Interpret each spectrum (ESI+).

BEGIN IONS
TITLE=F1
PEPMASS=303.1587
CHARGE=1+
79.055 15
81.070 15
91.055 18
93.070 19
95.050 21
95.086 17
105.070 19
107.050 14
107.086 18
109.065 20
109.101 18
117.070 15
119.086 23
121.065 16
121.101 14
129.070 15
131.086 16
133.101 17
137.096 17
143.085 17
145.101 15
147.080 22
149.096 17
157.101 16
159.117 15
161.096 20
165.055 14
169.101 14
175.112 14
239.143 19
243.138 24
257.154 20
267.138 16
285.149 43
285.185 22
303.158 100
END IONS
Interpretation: Ion formula C18H23O4+; adduct and structure open. Confidence 0.99. RT = 8.5 min.
Assigned peaks: 79.055 = C6H7+ | 81.070 = C6H9+ | 91.055 = C7H7+ | 93.070 = C7H9+ | 95.050 = C6H7O+ | 95.086 = C7H11+ | 105.070 = C8H9+ | 107.050 = C7H7O+ | 107.086 = C8H11+ | 109.065 = C7H9O+ | 109.101 = C8H13+ | 117.070 = C9H9+ | 119.086 = C9H11+ | 121.065 = C8H9O+ | 121.101 = C9H13+ | 129.070 = C10H9+ | 131.086 = C10H11+ | 133.101 = C10H13+ | 137.096 = C9H13O+ | 143.085 = C11H11+ | 145.101 = C11H13+ | 147.080 = C10H11O+ | 149.096 = C10H13O+ | 157.101 = C12H13+ | 159.117 = C12H15+ | 161.096 = C11H13O+ | 165.055 = C9H9O3+ | 169.101 = C13H13+ | 175.112 = C12H15O+ | 239.143 = C17H19O+ (CH2O2 + H2O lost) | 243.138 = C16H19O2+ (C2H4O2 lost) | 257.154 = C17H21O2+ (CH2O2 lost) | 267.138 = C18H19O2+ (2 H2O lost) | 285.149 = C18H21O3+ (H2O lost) | 303.158 = C18H23O4+ precursor

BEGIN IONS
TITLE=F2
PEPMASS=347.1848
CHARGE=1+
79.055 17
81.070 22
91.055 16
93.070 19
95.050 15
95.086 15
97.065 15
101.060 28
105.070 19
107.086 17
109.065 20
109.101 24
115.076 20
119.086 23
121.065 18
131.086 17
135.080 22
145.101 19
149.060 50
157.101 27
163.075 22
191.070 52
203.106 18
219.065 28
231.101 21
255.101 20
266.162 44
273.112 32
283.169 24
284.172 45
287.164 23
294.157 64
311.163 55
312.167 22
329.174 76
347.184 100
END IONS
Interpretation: Ion formula C20H27O5+; adduct and structure open. Confidence 0.99. RT = 8.6 min.
Assigned peaks: 79.055 = C6H7+ | 81.070 = C6H9+ | 91.055 = C7H7+ | 93.070 = C7H9+ | 95.050 = C6H7O+ | 95.086 = C7H11+ | 97.065 = C6H9O+ | 101.060 = C5H9O2+ | 105.070 = C8H9+ | 107.086 = C8H11+ | 109.065 = C7H9O+ | 109.101 = C8H13+ | 115.076 = C6H11O2+ | 119.086 = C9H11+ | 121.065 = C8H9O+ | 131.086 = C10H11+ | 135.080 = C9H11O+ | 145.101 = C11H13+ | 149.060 = C9H9O2+ | 157.101 = C12H13+ | 163.075 = C10H11O2+ | 191.070 = C11H11O3+ | 203.106 = C13H15O2+ | 219.065 = C12H11O4+ | 231.101 = C14H15O3+ | 273.112 = C16H17O4+ (C4H10O lost) | 283.169 = C19H23O2+ (CH2O2 + H2O lost) | 287.164 = C18H23O3+ (C2H4O2 lost) | 329.174 = C20H25O4+ (H2O lost) | 347.184 = C20H27O5+ precursor

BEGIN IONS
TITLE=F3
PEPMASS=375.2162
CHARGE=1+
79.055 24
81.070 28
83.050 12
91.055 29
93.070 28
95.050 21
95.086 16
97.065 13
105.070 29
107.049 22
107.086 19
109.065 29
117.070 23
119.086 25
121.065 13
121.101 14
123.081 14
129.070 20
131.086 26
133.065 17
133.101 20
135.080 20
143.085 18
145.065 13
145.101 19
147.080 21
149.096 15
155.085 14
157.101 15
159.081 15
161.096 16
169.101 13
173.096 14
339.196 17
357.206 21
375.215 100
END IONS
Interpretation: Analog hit: Bufarenogin | CC12CCC(O)CC1CCC1C2C(=O)C(O)C2(C)C(c3ccc(=O)oc3)CCC12O | [M+H]+ | delta -42.0106 | -C2H2O. Ion C22H31O5+, neutral C22H30O5. The scaffold is a hypothesis. RT = 8.6 min.
Assigned peaks: 79.055 = C6H7+ | 81.070 = C6H9+ | 91.055 = C7H7+ | 93.070 = C7H9+ | 95.050 = C6H7O+ | 95.086 = C7H11+ | 105.070 = C8H9+ | 107.049 = C7H7O+ | 107.086 = C8H11+ | 109.065 = C7H9O+ | 117.070 = C9H9+ | 119.086 = C9H11+ | 121.065 = C8H9O+ | 121.101 = C9H13+ | 129.070 = C10H9+ | 131.086 = C10H11+ | 133.065 = C9H9O+ | 133.101 = C10H13+ | 135.080 = C9H11O+ | 143.085 = C11H11+ | 145.065 = C10H9O+ | 145.101 = C11H13+ | 147.080 = C10H11O+ | 149.096 = C10H13O+ | 155.085 = C12H11+ | 157.101 = C12H13+ | 159.081 = C11H11O+ | 161.096 = C11H13O+ | 169.101 = C13H13+ | 173.096 = C12H13O+ | 357.206 = C22H29O4+ (H2O lost) | 375.215 = C22H31O5+ precursor

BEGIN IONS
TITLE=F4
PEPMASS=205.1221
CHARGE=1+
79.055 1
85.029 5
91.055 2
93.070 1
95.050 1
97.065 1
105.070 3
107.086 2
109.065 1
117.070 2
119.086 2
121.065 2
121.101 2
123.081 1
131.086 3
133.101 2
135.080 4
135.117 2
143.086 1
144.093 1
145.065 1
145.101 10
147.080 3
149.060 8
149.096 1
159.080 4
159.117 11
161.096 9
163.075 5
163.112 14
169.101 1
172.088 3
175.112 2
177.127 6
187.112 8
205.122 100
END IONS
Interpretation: Ion formula C13H17O2+; adduct and structure open. Confidence 1.00. RT = 8.6 min.
Assigned peaks: 79.055 = C6H7+ | 85.029 = C4H5O2+ | 91.055 = C7H7+ | 93.070 = C7H9+ | 95.050 = C6H7O+ | 97.065 = C6H9O+ | 105.070 = C8H9+ | 107.086 = C8H11+ (C5H6O2 lost) | 109.065 = C7H9O+ (C6H8O lost) | 117.070 = C9H9+ (C4H8O2 lost) | 119.086 = C9H11+ (C4H6O2 lost) | 121.065 = C8H9O+ (C5H8O lost) | 121.101 = C9H13+ (C4H4O2 lost) | 123.081 = C8H11O+ (C5H6O lost) | 131.086 = C10H11+ (C3H6O2 lost) | 133.101 = C10H13+ (C3H4O2 lost) | 135.080 = C9H11O+ (C4H6O lost) | 135.117 = C10H15+ (C3H2O2 lost) | 143.086 = C11H11+ (C2H6O2 lost) | 144.093 = C11H12+• | 145.065 = C10H9O+ (C3H8O lost) | 145.101 = C11H13+ (C2H4O2 lost) | 147.080 = C10H11O+ (C3H6O lost) | 149.060 = C9H9O2+ (C4H8 lost) | 149.096 = C10H13O+ (C3H4O lost) | 159.080 = C11H11O+ (C2H6O lost) | 159.117 = C12H15+ (CH2O2 lost) | 161.096 = C11H13O+ (C2H4O lost) | 163.075 = C10H11O2+ (C3H6 lost) | 163.112 = C11H15O+ (C2H2O lost) | 169.101 = C13H13+ (2 H2O lost) | 172.088 = C12H12O+• | 175.112 = C12H15O+ (CH2O lost) | 177.127 = C12H17O+ (CO lost) | 187.112 = C13H15O+ (H2O lost) | 205.122 = C13H17O2+ precursor

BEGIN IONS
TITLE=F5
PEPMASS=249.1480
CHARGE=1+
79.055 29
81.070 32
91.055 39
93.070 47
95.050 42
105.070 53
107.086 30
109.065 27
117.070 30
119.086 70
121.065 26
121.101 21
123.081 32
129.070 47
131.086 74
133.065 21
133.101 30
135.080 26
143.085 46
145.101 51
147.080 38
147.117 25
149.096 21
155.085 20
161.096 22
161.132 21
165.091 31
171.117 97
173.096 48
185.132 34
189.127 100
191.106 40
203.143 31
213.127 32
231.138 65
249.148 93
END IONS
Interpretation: C15H21O3+; most likely C15H20O3 as [M+H]+. No structure assigned. Confidence 0.84. RT = 8.6 min.
Assigned peaks: 79.055 = C6H7+ | 81.070 = C6H9+ | 91.055 = C7H7+ | 93.070 = C7H9+ | 95.050 = C6H7O+ | 105.070 = C8H9+ | 107.086 = C8H11+ | 109.065 = C7H9O+ | 117.070 = C9H9+ | 119.086 = C9H11+ | 121.065 = C8H9O+ | 121.101 = C9H13+ | 123.081 = C8H11O+ | 129.070 = C10H9+ | 131.086 = C10H11+ | 133.065 = C9H9O+ | 133.101 = C10H13+ | 135.080 = C9H11O+ | 143.085 = C11H11+ | 145.101 = C11H13+ | 147.080 = C10H11O+ | 147.117 = C11H15+ | 149.096 = C10H13O+ | 155.085 = C12H11+ (C3H10O3 lost) | 161.096 = C11H13O+ (C4H8O2 lost) | 161.132 = C12H17+ (C3H4O3 lost) | 165.091 = C10H13O2+ (C5H8O lost) | 171.117 = C13H15+ (C2H6O3 lost) | 173.096 = C12H13O+ (C3H8O2 lost) | 185.132 = C14H17+ (CH2O2 + H2O lost) | 189.127 = C13H17O+ (C2H4O2 lost) | 191.106 = C12H15O2+ (C3H6O lost) | 203.143 = C14H19O+ (CH2O2 lost) | 213.127 = C15H17O+ (2 H2O lost) | 231.138 = C15H19O2+ (H2O lost) | 249.148 = C15H21O3+ precursor

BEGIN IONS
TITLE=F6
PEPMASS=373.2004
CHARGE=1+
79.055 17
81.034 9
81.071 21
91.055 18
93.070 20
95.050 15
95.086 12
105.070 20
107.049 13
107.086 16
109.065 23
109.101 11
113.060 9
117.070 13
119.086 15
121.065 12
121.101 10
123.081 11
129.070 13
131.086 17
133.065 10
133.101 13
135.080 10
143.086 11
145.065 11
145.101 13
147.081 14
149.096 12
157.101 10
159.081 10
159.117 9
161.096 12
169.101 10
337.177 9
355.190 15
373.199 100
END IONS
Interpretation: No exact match. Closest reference: 5-[2-(furan-3-yl)ethyl]-8-hydroxy-5,6,8a-trimethyl-3,4,4a,6,7,8-hexahydronaphthalene-1-carboxylic acid, CC1CC(O)C2(C)C(C(=O)O)=CCCC2C1(C)CCc1ccoc1 ([M+H-H2O]+ 315.1955), shifted by +58.0055 (+C2H2O2). Ion formula C22H29O5+. The formula is firmer than the structure. RT = 8.6 min.
Assigned peaks: 79.055 = C6H7+ | 81.034 = C5H5O+ | 81.071 = C6H9+ | 91.055 = C7H7+ | 93.070 = C7H9+ | 95.050 = C6H7O+ | 95.086 = C7H11+ | 105.070 = C8H9+ | 107.049 = C7H7O+ | 107.086 = C8H11+ | 109.065 = C7H9O+ | 109.101 = C8H13+ | 113.060 = C6H9O2+ | 117.070 = C9H9+ | 119.086 = C9H11+ | 121.065 = C8H9O+ | 121.101 = C9H13+ | 129.070 = C10H9+ | 131.086 = C10H11+ | 133.065 = C9H9O+ | 133.101 = C10H13+ | 135.080 = C9H11O+ | 143.086 = C11H11+ | 145.101 = C11H13+ | 147.081 = C10H11O+ | 157.101 = C12H13+ | 159.117 = C12H15+ | 161.096 = C11H13O+ | 169.101 = C13H13+ | 373.199 = C22H29O5+ precursor

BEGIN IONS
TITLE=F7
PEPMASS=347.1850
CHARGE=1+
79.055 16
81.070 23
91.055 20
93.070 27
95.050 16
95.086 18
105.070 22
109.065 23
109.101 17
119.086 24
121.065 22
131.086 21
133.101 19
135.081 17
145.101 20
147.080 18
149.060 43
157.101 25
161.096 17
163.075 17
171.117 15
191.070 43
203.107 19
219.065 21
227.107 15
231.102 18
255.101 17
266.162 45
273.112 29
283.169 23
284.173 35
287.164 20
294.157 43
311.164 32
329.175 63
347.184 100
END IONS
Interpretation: Ion formula C20H27O5+; adduct and structure open. Confidence 0.98. RT = 8.7 min.
Assigned peaks: 79.055 = C6H7+ | 81.070 = C6H9+ | 91.055 = C7H7+ | 93.070 = C7H9+ | 95.050 = C6H7O+ | 95.086 = C7H11+ | 105.070 = C8H9+ | 109.065 = C7H9O+ | 109.101 = C8H13+ | 119.086 = C9H11+ | 121.065 = C8H9O+ | 131.086 = C10H11+ | 133.101 = C10H13+ | 135.081 = C9H11O+ | 145.101 = C11H13+ | 147.080 = C10H11O+ | 149.060 = C9H9O2+ | 157.101 = C12H13+ | 161.096 = C11H13O+ | 163.075 = C10H11O2+ | 171.117 = C13H15+ | 191.070 = C11H11O3+ | 203.107 = C13H15O2+ | 219.065 = C12H11O4+ | 227.107 = C15H15O2+ | 231.102 = C14H15O3+ | 273.112 = C16H17O4+ (C4H10O lost) | 283.169 = C19H23O2+ (CH2O2 + H2O lost) | 287.164 = C18H23O3+ (C2H4O2 lost) | 311.164 = C20H23O3+ (2 H2O lost) | 329.175 = C20H25O4+ (H2O lost) | 347.184 = C20H27O5+ precursor

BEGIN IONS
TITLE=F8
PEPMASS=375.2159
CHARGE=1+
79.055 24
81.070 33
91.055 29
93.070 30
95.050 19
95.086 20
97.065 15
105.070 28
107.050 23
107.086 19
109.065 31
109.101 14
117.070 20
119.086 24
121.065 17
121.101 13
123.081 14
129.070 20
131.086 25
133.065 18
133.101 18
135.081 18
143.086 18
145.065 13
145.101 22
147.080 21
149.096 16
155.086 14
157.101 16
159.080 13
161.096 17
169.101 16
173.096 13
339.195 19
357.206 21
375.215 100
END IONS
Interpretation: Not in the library, but it fragments like Bufarenogin (CC12CCC(O)CC1CCC1C2C(=O)C(O)C2(C)C(c3ccc(=O)oc3)CCC12O) offset by -42.0106 = -C2H2O. Formula C22H30O5, [M+H]+. The scaffold is a hypothesis. RT = 8.7 min.
Assigned peaks: 79.055 = C6H7+ | 81.070 = C6H9+ | 91.055 = C7H7+ | 93.070 = C7H9+ | 95.050 = C6H7O+ | 95.086 = C7H11+ | 105.070 = C8H9+ | 107.050 = C7H7O+ | 107.086 = C8H11+ | 109.065 = C7H9O+ | 109.101 = C8H13+ | 117.070 = C9H9+ | 119.086 = C9H11+ | 121.065 = C8H9O+ | 121.101 = C9H13+ | 129.070 = C10H9+ | 131.086 = C10H11+ | 133.065 = C9H9O+ | 133.101 = C10H13+ | 135.081 = C9H11O+ | 143.086 = C11H11+ | 145.065 = C10H9O+ | 145.101 = C11H13+ | 147.080 = C10H11O+ | 149.096 = C10H13O+ | 155.086 = C12H11+ | 157.101 = C12H13+ | 159.080 = C11H11O+ | 161.096 = C11H13O+ | 169.101 = C13H13+ | 173.096 = C12H13O+ | 357.206 = C22H29O4+ (H2O lost) | 375.215 = C22H31O5+ precursor

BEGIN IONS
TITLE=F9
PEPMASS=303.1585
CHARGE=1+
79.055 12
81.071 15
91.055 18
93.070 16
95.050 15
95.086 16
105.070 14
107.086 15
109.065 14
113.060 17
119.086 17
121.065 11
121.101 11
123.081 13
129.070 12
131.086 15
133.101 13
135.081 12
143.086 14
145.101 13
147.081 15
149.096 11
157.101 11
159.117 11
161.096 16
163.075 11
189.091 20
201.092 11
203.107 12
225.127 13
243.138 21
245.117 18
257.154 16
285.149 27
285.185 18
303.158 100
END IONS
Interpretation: Ion formula C18H23O4+; adduct and structure open. Confidence 0.99. RT = 8.7 min.
Assigned peaks: 79.055 = C6H7+ | 81.071 = C6H9+ | 91.055 = C7H7+ | 93.070 = C7H9+ | 95.050 = C6H7O+ | 95.086 = C7H11+ | 105.070 = C8H9+ | 107.086 = C8H11+ | 109.065 = C7H9O+ | 113.060 = C6H9O2+ | 119.086 = C9H11+ | 121.065 = C8H9O+ | 121.101 = C9H13+ | 123.081 = C8H11O+ | 129.070 = C10H9+ | 131.086 = C10H11+ | 133.101 = C10H13+ | 135.081 = C9H11O+ | 143.086 = C11H11+ | 145.101 = C11H13+ | 147.081 = C10H11O+ | 149.096 = C10H13O+ | 157.101 = C12H13+ | 159.117 = C12H15+ | 161.096 = C11H13O+ | 163.075 = C10H11O2+ | 189.091 = C12H13O2+ | 201.092 = C13H13O2+ | 203.107 = C13H15O2+ | 225.127 = C16H17O+ (C2H6O3 lost) | 243.138 = C16H19O2+ (C2H4O2 lost) | 245.117 = C15H17O3+ (C3H6O lost) | 257.154 = C17H21O2+ (CH2O2 lost) | 285.149 = C18H21O3+ (H2O lost) | 303.158 = C18H23O4+ precursor

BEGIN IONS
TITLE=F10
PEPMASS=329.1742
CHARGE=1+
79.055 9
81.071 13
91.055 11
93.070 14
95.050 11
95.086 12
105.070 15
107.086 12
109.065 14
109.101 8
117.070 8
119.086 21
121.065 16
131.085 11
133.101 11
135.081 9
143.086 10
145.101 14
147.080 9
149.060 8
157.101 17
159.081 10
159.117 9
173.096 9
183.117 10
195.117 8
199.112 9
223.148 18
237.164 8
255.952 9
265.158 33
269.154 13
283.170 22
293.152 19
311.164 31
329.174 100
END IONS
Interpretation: Ion formula C20H25O4+; adduct and structure open. Confidence 1.00. RT = 8.7 min.
Assigned peaks: 79.055 = C6H7+ | 81.071 = C6H9+ | 91.055 = C7H7+ | 93.070 = C7H9+ | 95.050 = C6H7O+ | 95.086 = C7H11+ | 105.070 = C8H9+ | 107.086 = C8H11+ | 109.065 = C7H9O+ | 109.101 = C8H13+ | 117.070 = C9H9+ | 119.086 = C9H11+ | 121.065 = C8H9O+ | 131.085 = C10H11+ | 133.101 = C10H13+ | 135.081 = C9H11O+ | 143.086 = C11H11+ | 145.101 = C11H13+ | 147.080 = C10H11O+ | 149.060 = C9H9O2+ | 157.101 = C12H13+ | 159.081 = C11H11O+ | 159.117 = C12H15+ | 173.096 = C12H13O+ | 183.117 = C14H15+ | 195.117 = C15H15+ | 199.112 = C14H15O+ | 223.148 = C17H19+ | 237.164 = C18H21+ (C2H4O4 lost) | 265.158 = C19H21O+ (CH2O2 + H2O lost) | 269.154 = C18H21O2+ (C2H4O2 lost) | 283.170 = C19H23O2+ (CH2O2 lost) | 311.164 = C20H23O3+ (H2O lost) | 329.174 = C20H25O4+ precursor

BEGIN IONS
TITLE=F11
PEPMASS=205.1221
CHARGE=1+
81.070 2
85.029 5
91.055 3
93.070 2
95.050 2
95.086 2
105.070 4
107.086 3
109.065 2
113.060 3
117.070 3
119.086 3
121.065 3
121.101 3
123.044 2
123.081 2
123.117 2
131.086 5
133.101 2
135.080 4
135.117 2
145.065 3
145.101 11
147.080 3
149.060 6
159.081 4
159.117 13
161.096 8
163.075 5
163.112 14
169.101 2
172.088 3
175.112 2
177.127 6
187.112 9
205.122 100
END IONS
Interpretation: Ion formula C13H17O2+; adduct and structure open. Confidence 1.00. RT = 8.7 min.
Assigned peaks: 81.070 = C6H9+ | 85.029 = C4H5O2+ | 91.055 = C7H7+ | 93.070 = C7H9+ | 95.050 = C6H7O+ | 95.086 = C7H11+ | 105.070 = C8H9+ | 107.086 = C8H11+ (C5H6O2 lost) | 109.065 = C7H9O+ (C6H8O lost) | 113.060 = C6H9O2+ (C7H8 lost) | 117.070 = C9H9+ (C4H8O2 lost) | 119.086 = C9H11+ (C4H6O2 lost) | 121.065 = C8H9O+ (C5H8O lost) | 121.101 = C9H13+ (C4H4O2 lost) | 123.044 = C7H7O2+ (C6H10 lost) | 123.081 = C8H11O+ (C5H6O lost) | 123.117 = C9H15+ (C4H2O2 lost) | 131.086 = C10H11+ (C3H6O2 lost) | 133.101 = C10H13+ (C3H4O2 lost) | 135.080 = C9H11O+ (C4H6O lost) | 135.117 = C10H15+ (C3H2O2 lost) | 145.065 = C10H9O+ (C3H8O lost) | 145.101 = C11H13+ (C2H4O2 lost) | 147.080 = C10H11O+ (C3H6O lost) | 149.060 = C9H9O2+ (C4H8 lost) | 159.081 = C11H11O+ (C2H6O lost) | 159.117 = C12H15+ (CH2O2 lost) | 161.096 = C11H13O+ (C2H4O lost) | 163.075 = C10H11O2+ (C3H6 lost) | 163.112 = C11H15O+ (C2H2O lost) | 169.101 = C13H13+ (2 H2O lost) | 172.088 = C12H12O+• | 175.112 = C12H15O+ (CH2O lost) | 177.127 = C12H17O+ (CO lost) | 187.112 = C13H15O+ (H2O lost) | 205.122 = C13H17O2+ precursor

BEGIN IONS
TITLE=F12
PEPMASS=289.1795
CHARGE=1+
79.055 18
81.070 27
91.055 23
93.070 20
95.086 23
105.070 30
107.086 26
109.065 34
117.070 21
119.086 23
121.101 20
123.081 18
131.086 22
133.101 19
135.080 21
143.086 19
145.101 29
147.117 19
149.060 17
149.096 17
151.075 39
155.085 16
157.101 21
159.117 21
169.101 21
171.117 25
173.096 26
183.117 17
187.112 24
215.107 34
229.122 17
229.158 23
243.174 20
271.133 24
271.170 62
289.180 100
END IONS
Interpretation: Ion formula C18H25O3+; adduct and structure open. Confidence 1.00. RT = 8.7 min.
Assigned peaks: 79.055 = C6H7+ | 81.070 = C6H9+ | 91.055 = C7H7+ | 93.070 = C7H9+ | 95.086 = C7H11+ | 105.070 = C8H9+ | 107.086 = C8H11+ | 109.065 = C7H9O+ | 117.070 = C9H9+ | 119.086 = C9H11+ | 121.101 = C9H13+ | 123.081 = C8H11O+ | 131.086 = C10H11+ | 133.101 = C10H13+ | 135.080 = C9H11O+ | 143.086 = C11H11+ | 145.101 = C11H13+ | 147.117 = C11H15+ | 149.060 = C9H9O2+ | 149.096 = C10H13O+ | 151.075 = C9H11O2+ | 155.085 = C12H11+ | 157.101 = C12H13+ | 159.117 = C12H15+ | 169.101 = C13H13+ | 171.117 = C13H15+ | 173.096 = C12H13O+ | 183.117 = C14H15+ | 187.112 = C13H15O+ | 215.107 = C14H15O2+ (C4H10O lost) | 229.122 = C15H17O2+ (C3H8O lost) | 229.158 = C16H21O+ (C2H4O2 lost) | 243.174 = C17H23O+ (CH2O2 lost) | 271.170 = C18H23O2+ (H2O lost) | 289.180 = C18H25O3+ precursor

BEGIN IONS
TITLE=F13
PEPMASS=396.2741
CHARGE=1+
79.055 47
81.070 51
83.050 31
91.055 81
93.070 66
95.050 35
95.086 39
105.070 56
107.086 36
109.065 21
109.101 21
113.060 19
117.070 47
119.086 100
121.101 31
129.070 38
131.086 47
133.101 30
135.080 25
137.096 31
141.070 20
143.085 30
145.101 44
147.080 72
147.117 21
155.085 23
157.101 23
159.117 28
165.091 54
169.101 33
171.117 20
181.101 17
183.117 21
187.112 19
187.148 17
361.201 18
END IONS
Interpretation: C22H38NO5+; most likely C22H34O5 as [M+NH4]+. No structure assigned. Confidence 0.87. RT = 8.7 min.
Assigned peaks: 79.055 = C6H7+ | 81.070 = C6H9+ | 83.050 = C5H7O+ | 91.055 = C7H7+ | 93.070 = C7H9+ | 95.050 = C6H7O+ | 95.086 = C7H11+ | 105.070 = C8H9+ | 107.086 = C8H11+ | 109.065 = C7H9O+ | 109.101 = C8H13+ | 113.060 = C6H9O2+ | 117.070 = C9H9+ | 119.086 = C9H11+ | 121.101 = C9H13+ | 129.070 = C10H9+ | 131.086 = C10H11+ | 133.101 = C10H13+ | 135.080 = C9H11O+ | 137.096 = C9H13O+ | 141.070 = C11H9+ | 143.085 = C11H11+ | 145.101 = C11H13+ | 147.080 = C10H11O+ | 147.117 = C11H15+ | 155.085 = C12H11+ | 157.101 = C12H13+ | 159.117 = C12H15+ | 165.091 = C10H13O2+ | 169.101 = C13H13+ | 171.117 = C13H15+ | 181.101 = C14H13+ | 183.117 = C14H15+ | 187.112 = C13H15O+ | 187.148 = C14H19+

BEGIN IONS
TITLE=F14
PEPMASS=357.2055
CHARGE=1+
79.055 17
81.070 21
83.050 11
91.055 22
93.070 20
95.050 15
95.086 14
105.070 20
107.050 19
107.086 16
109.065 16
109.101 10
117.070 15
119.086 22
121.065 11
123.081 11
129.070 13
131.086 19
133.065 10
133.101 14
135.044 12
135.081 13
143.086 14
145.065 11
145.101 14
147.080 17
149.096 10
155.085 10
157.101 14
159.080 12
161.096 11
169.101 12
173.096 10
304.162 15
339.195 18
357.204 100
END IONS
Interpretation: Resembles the [M+H]+ spectrum of Plomestane (C#CCC12CCC(=O)C=C1CCC1C3CCC(=O)C3(C)CCC12, m/z 311.2006); the precursor differs by +CH2O2. So [M+H]+ of C22H28O4. Treat the relationship as a lead only. RT = 8.7 min.
Assigned peaks: 79.055 = C6H7+ | 81.070 = C6H9+ | 83.050 = C5H7O+ | 91.055 = C7H7+ | 93.070 = C7H9+ | 95.050 = C6H7O+ | 95.086 = C7H11+ | 105.070 = C8H9+ | 107.050 = C7H7O+ | 107.086 = C8H11+ | 109.065 = C7H9O+ | 117.070 = C9H9+ | 119.086 = C9H11+ | 121.065 = C8H9O+ | 123.081 = C8H11O+ | 129.070 = C10H9+ | 131.086 = C10H11+ | 133.065 = C9H9O+ | 133.101 = C10H13+ | 143.086 = C11H11+ | 145.101 = C11H13+ | 147.080 = C10H11O+ | 149.096 = C10H13O+ | 155.085 = C12H11+ | 157.101 = C12H13+ | 161.096 = C11H13O+ | 169.101 = C13H13+ | 339.195 = C22H27O3+ (H2O lost) | 357.204 = C22H29O4+ precursor

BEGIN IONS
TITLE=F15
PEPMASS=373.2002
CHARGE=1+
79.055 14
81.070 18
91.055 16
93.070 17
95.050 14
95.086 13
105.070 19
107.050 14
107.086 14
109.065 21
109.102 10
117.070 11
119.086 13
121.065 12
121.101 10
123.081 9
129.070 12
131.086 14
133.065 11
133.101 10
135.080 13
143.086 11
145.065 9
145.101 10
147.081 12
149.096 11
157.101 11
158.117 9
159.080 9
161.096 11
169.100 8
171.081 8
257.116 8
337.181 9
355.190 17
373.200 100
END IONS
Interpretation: Ion formula C22H29O5+; adduct and structure open. Confidence 1.00. RT = 8.7 min.
Assigned peaks: 79.055 = C6H7+ | 81.070 = C6H9+ | 91.055 = C7H7+ | 93.070 = C7H9+ | 95.050 = C6H7O+ | 95.086 = C7H11+ | 105.070 = C8H9+ | 107.050 = C7H7O+ | 107.086 = C8H11+ | 109.065 = C7H9O+ | 109.102 = C8H13+ | 117.070 = C9H9+ | 119.086 = C9H11+ | 121.065 = C8H9O+ | 121.101 = C9H13+ | 123.081 = C8H11O+ | 129.070 = C10H9+ | 131.086 = C10H11+ | 133.065 = C9H9O+ | 133.101 = C10H13+ | 135.080 = C9H11O+ | 143.086 = C11H11+ | 145.065 = C10H9O+ | 145.101 = C11H13+ | 147.081 = C10H11O+ | 149.096 = C10H13O+ | 157.101 = C12H13+ | 159.080 = C11H11O+ | 161.096 = C11H13O+ | 169.100 = C13H13+ | 171.081 = C12H11O+ | 337.181 = C22H25O3+ (2 H2O lost) | 355.190 = C22H27O4+ (H2O lost) | 373.200 = C22H29O5+ precursor

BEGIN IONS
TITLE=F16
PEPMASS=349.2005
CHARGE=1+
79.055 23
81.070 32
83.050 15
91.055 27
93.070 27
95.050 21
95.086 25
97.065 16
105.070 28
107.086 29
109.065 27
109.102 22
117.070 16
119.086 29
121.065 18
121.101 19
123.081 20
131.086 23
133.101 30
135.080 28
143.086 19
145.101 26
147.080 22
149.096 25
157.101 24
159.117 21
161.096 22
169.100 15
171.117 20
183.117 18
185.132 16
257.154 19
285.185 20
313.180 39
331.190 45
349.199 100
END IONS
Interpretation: Ion formula C20H29O5+; adduct and structure open. Confidence 0.99. RT = 8.8 min.
Assigned peaks: 79.055 = C6H7+ | 81.070 = C6H9+ | 83.050 = C5H7O+ | 91.055 = C7H7+ | 93.070 = C7H9+ | 95.050 = C6H7O+ | 95.086 = C7H11+ | 97.065 = C6H9O+ | 105.070 = C8H9+ | 107.086 = C8H11+ | 109.065 = C7H9O+ | 109.102 = C8H13+ | 117.070 = C9H9+ | 119.086 = C9H11+ | 121.065 = C8H9O+ | 121.101 = C9H13+ | 123.081 = C8H11O+ | 131.086 = C10H11+ | 133.101 = C10H13+ | 135.080 = C9H11O+ | 143.086 = C11H11+ | 145.101 = C11H13+ | 147.080 = C10H11O+ | 149.096 = C10H13O+ | 157.101 = C12H13+ | 159.117 = C12H15+ | 161.096 = C11H13O+ | 169.100 = C13H13+ | 171.117 = C13H15+ | 183.117 = C14H15+ | 185.132 = C14H17+ | 257.154 = C17H21O2+ (C3H8O3 lost) | 285.185 = C19H25O2+ (CH2O2 + H2O lost) | 313.180 = C20H25O3+ (2 H2O lost) | 331.190 = C20H27O4+ (H2O lost) | 349.199 = C20H29O5+ precursor

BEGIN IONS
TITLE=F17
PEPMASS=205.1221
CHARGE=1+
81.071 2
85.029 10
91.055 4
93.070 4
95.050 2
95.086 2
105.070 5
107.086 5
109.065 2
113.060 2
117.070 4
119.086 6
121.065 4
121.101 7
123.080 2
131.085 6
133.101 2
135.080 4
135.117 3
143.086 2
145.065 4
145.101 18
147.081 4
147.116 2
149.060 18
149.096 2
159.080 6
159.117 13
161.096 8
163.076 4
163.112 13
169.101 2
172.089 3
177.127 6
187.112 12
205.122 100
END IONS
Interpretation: Ion formula C13H17O2+; adduct and structure open. Confidence 1.00. RT = 8.8 min.
Assigned peaks: 81.071 = C6H9+ | 85.029 = C4H5O2+ | 91.055 = C7H7+ | 93.070 = C7H9+ | 95.050 = C6H7O+ | 95.086 = C7H11+ | 105.070 = C8H9+ | 107.086 = C8H11+ (C5H6O2 lost) | 109.065 = C7H9O+ (C6H8O lost) | 113.060 = C6H9O2+ (C7H8 lost) | 117.070 = C9H9+ (C4H8O2 lost) | 119.086 = C9H11+ (C4H6O2 lost) | 121.065 = C8H9O+ (C5H8O lost) | 121.101 = C9H13+ (C4H4O2 lost) | 123.080 = C8H11O+ (C5H6O lost) | 131.085 = C10H11+ (C3H6O2 lost) | 133.101 = C10H13+ (C3H4O2 lost) | 135.080 = C9H11O+ (C4H6O lost) | 135.117 = C10H15+ (C3H2O2 lost) | 143.086 = C11H11+ (C2H6O2 lost) | 145.065 = C10H9O+ (C3H8O lost) | 145.101 = C11H13+ (C2H4O2 lost) | 147.081 = C10H11O+ (C3H6O lost) | 147.116 = C11H15+ (C2H2O2 lost) | 149.060 = C9H9O2+ (C4H8 lost) | 149.096 = C10H13O+ (C3H4O lost) | 159.080 = C11H11O+ (C2H6O lost) | 159.117 = C12H15+ (CH2O2 lost) | 161.096 = C11H13O+ (C2H4O lost) | 163.076 = C10H11O2+ (C3H6 lost) | 163.112 = C11H15O+ (C2H2O lost) | 169.101 = C13H13+ (2 H2O lost) | 172.089 = C12H12O+• | 177.127 = C12H17O+ (CO lost) | 187.112 = C13H15O+ (H2O lost) | 205.122 = C13H17O2+ precursor

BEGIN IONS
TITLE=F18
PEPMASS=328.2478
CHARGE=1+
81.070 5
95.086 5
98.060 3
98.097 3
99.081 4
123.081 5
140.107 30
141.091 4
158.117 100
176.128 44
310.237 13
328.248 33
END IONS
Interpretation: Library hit: OC1CC(=O)OC(C)CCCCCCCC(=O)NC1CC(C)C; C18H33NO4; [M+H]+. RT = 8.8 min.
Assigned peaks: 123.081 = C8H11O+ | 140.107 = C8H14NO+ | 158.117 = C8H16NO2+ | 176.128 = C8H18NO3+ | 310.237 = C18H32NO3+ (H2O lost) | 328.248 = C18H34NO4+ precursor

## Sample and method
Source given for the study: environmental samples
Instrument: Q Exactive
Sample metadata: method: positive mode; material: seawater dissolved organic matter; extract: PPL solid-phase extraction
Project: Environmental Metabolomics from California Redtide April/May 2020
